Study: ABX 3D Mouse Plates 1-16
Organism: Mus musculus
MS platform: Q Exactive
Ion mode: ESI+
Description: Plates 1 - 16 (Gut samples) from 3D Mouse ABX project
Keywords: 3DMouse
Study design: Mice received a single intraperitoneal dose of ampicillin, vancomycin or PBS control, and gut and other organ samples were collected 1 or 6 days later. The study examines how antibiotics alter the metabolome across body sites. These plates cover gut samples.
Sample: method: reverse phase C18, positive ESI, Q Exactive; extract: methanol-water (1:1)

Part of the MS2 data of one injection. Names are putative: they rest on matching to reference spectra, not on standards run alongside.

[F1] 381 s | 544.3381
86.097 = 0.24 "C5H12N+";
104.107 = 1.00 "C5H14NO+";
128.009 = 0.02;
146.982 = 0.19 "C2H5NaO4P+";
164.144 = 0.02;
184.074 = 0.20;
339.290 = 0.09 "C21H39O3+";
485.266 = 0.43;
486.262 = 0.03;
544.337 = 0.13 "precursor"
-> C26H52NO7P, seen as [M+Na]+: LPC 18:1. Class: lysophosphatidylcholine.

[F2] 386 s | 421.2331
98.945 = 0.04;
146.982 = 0.32 "C2H5NaO4P+";
152.109 = 0.04;
203.044 = 0.05 "C6H13NaO4P+";
207.854 = 0.04;
221.055 = 0.15 "C6H15NaO5P+";
298.133 = 0.05;
321.144 = 0.31 "C12H27NaO6P+";
384.999 = 0.04;
421.234 = 1.00 "precursor"
-> Likely formula C18H39O7P ([M+Na]+, ion C18H39NaO7P+). Likely class: Organic phosphoric acids and derivatives.
Ranked candidates for C18H39O7P [M+Na]+: Tri(butoxyethyl)phosphate, CCCCOCCOP(=O)(OCCOCCCC)OCCOCCCC 0.17; not listed 0.83

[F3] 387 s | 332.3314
57.071 = 0.04 "C4H9+";
71.086 = 0.04 "C5H11+";
89.110 = 0.04;
91.054 = 0.69 "C7H7+";
136.113 = 0.40 "C9H14N+";
171.110 = 0.04;
240.270 = 0.08 "C16H34N+ (loss of C7H8)";
285.854 = 0.18;
308.871 = 0.15;
332.332 = 1.00 "precursor"
-> Ion formula C23H42N+; adduct and structure open. Likely class: Benzene and substituted derivatives.
Ranked candidates for C23H42N [M]+: benzyl-dimethyl-tetradecan-2-ylazanium, CCCCCCCCCCCCC(C)[N+](C)(C)Cc1ccccc1 0.20; Benzyl-dimethyl-tetradecylammonium, CCCCCCCCCCCCCC[N+](C)(C)Cc1ccccc1 0.14; not listed 0.66

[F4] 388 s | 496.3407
60.081 = 0.04 "C3H10N+";
86.097 = 0.18 "C5H12N+";
104.107 = 0.86 "C5H14NO+";
105.111 = 0.01;
125.000 = 0.07 "C2H6O4P+";
184.074 = 1.00 "C5H15NO4P+";
185.077 = 0.02;
478.330 = 0.05 "C24H49NO6P+ (loss of H2O)";
496.342 = 0.14 "precursor"
-> [M+H]+ of LPC 16:0, C24H50NO7P (rule-based lipid annotation).

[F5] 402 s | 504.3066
71.086 = 0.07 "C5H11+";
86.097 = 0.07 "C5H12N+";
87.121 = 0.06;
120.967 = 0.20;
270.992 = 0.06;
341.306 = 0.38 "C21H41O3+";
443.253 = 0.25 "C21H41NaO6P+ (loss of C2H7NO)";
461.265 = 1.00 "C21H43NaO7P+ (loss of C2H5N)";
462.269 = 0.10;
504.304 = 0.08 "precursor"
-> [M+Na]+ of LPE 18:0, C23H48NO7P.

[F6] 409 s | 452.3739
60.081 = 0.18 "C3H10N+";
69.070 = 0.07 "C5H9+";
85.029 = 1.00 "C4H5O2+";
95.086 = 0.06 "C7H11+";
97.101 = 0.06 "C7H13+";
109.913 = 0.04;
212.158 = 0.04;
236.761 = 0.04;
427.739 = 0.04;
452.376 = 0.49 "precursor"
-> Ion formula C27H50NO4+; adduct and structure open. Likely class: Fatty Acyls.

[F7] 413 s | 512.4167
89.060 = 1.00 "C4H9O2+";
133.086 = 0.63 "C6H13O3+";
177.113 = 0.23 "C8H17O4+";
236.055 = 0.02;
239.151 = 0.04;
283.174 = 0.03;
303.068 = 0.03;
327.202 = 0.36 "C14H31O8+";
454.658 = 0.03;
472.222 = 0.03
-> Likely formula C26H54O8 ([M+NH4]+, ion C26H58NO8+). Likely class: Organooxygen compounds.
Ranked candidates for C26H54O8 [M+NH4]+: Dodecylheptaglycol, CCCCCCCCCCCCOCCOCCOCCOCCOCCOCCOCCO 0.30; CCCCCCCCCCC(C)OCCOCCOCCOCCOCCOCCOCCO (in silico) 0.05; not listed 0.65

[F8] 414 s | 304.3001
57.070 = 0.03 "C4H9+";
58.066 = 0.04 "C3H8N+";
80.050 = 0.07 "C5H6N+";
91.055 = 0.18 "C7H7+";
199.880 = 0.04;
208.884 = 0.07;
212.238 = 0.06 "C14H30N+ (loss of C7H8)";
226.895 = 0.14;
271.256 = 0.04;
304.300 = 1.00 "precursor"
-> Benzododecinium, CCCCCCCCCCCC[N+](C)(C)Cc1ccccc1 or a close isomer (C21H38N, [M]+). Likely class: Benzene and substituted derivatives.
Ranked candidates for C21H38N [M]+: Benzododecinium, CCCCCCCCCCCC[N+](C)(C)Cc1ccccc1 0.47; not listed 0.53
